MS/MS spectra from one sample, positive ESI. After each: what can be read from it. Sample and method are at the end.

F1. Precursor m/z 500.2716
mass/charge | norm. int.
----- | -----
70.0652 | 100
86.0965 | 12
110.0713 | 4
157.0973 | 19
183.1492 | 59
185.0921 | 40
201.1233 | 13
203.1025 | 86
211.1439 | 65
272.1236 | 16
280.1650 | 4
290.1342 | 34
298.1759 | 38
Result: C22H38N5O8+; most likely C22H37N5O8 as [M+H]+. No structure assigned. Class: Polypeptides. RT = 2.5 min.
Peak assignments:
- 298.1759: C14H24N3O4+
- 290.1342: C11H20N3O6+
- 272.1236: C11H18N3O5+
- 211.1439: C11H19N2O2+
- 203.1025: C8H15N2O4+
- 201.1233: C9H17N2O3+
- 185.0921: C8H13N2O3+
- 183.1492: C10H19N2O+
- 157.0973: C7H13N2O2+
- 110.0713: C5H8N3+
- 86.0965: C5H12N+
- 70.0652: C4H8N+

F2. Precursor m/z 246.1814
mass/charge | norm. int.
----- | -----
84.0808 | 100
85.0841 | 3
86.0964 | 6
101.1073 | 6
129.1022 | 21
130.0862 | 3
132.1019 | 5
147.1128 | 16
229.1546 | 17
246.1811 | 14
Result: The ion is C11H24N3O3+. Class: Carboxylic acids and derivatives. RT = 2.5 min.
Peak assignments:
- 246.1811: C11H24N3O3+ precursor
- 229.1546: C11H21N2O3+ (loss of NH3)
- 147.1128: C6H15N2O2+ (loss of C5H9NO)
- 132.1019: C6H14NO2+ (loss of C5H10N2O)
- 129.1022: C6H13N2O+ (loss of C5H11NO2)
- 101.1073: C5H13N2+ (loss of C6H11NO3)
- 86.0964: C5H12N+ (loss of C6H12N2O3)
- 84.0808: C5H10N+ (loss of C6H14N2O3)

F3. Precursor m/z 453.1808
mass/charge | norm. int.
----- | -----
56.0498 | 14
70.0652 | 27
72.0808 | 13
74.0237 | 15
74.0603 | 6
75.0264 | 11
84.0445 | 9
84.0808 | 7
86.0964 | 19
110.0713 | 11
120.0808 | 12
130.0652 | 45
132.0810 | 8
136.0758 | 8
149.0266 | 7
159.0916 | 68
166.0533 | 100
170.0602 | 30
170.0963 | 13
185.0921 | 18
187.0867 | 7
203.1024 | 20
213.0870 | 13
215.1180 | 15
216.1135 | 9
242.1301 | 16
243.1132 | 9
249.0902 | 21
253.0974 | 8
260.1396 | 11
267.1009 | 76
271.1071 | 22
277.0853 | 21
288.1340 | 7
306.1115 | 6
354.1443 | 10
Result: C20H29N4O6S+; most likely C20H28N4O6S as [M+H]+. No structure assigned. Class: Polypeptides. RT = 2.5 min.
Peak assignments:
- 354.1443: C19H20N3O4+ (loss of CH9NO2S)
- 288.1340: C15H18N3O3+ (loss of C5H11NO3S)
- 260.1396: C14H18N3O2+ (loss of C6H11NO4S)
- 243.1132: C14H15N2O2+
- 242.1301: C16H18O2+•
- 216.1135: C12H14N3O+
- 215.1180: C13H15N2O+
- 213.0870: C9H13N2O4+
- 203.1024: C8H15N2O4+
- 187.0867: C11H11N2O+
- 185.0921: C8H13N2O3+
- 170.0963: C12H12N+
- 166.0533: C5H12NO3S+
- 159.0916: C10H11N2+
- 149.0266: C5H9O3S+
- 136.0758: C8H10NO+
- 132.0810: C9H10N+
- 130.0652: C9H8N+
- 120.0808: C8H10N+
- 110.0713: C5H8N3+
- 86.0964: C5H12N+
- 84.0808: C5H10N+
- 84.0445: C4H6NO+
- 75.0264: C3H7S+
- 74.0603: C3H8NO+
- 74.0237: C2H4NO2+
- 72.0808: C4H10N+
- 70.0652: C4H8N+
- 56.0498: C3H6N+
Structure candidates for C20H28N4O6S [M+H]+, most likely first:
- CC(O)C(NC(=O)C(N)Cc1c[nH]c2ccccc12)C(=O)NC(CCS(C)=O)C(=O)O (in silico), p=0.22
- something else, p=0.78

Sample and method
Study organism: Mammalia
Mass spectrometer: Q Exactive
This injection: extract: 50% methanol; method: LC-MS/MS, Q Exactive, DDA; material: in vitro digested food
Title: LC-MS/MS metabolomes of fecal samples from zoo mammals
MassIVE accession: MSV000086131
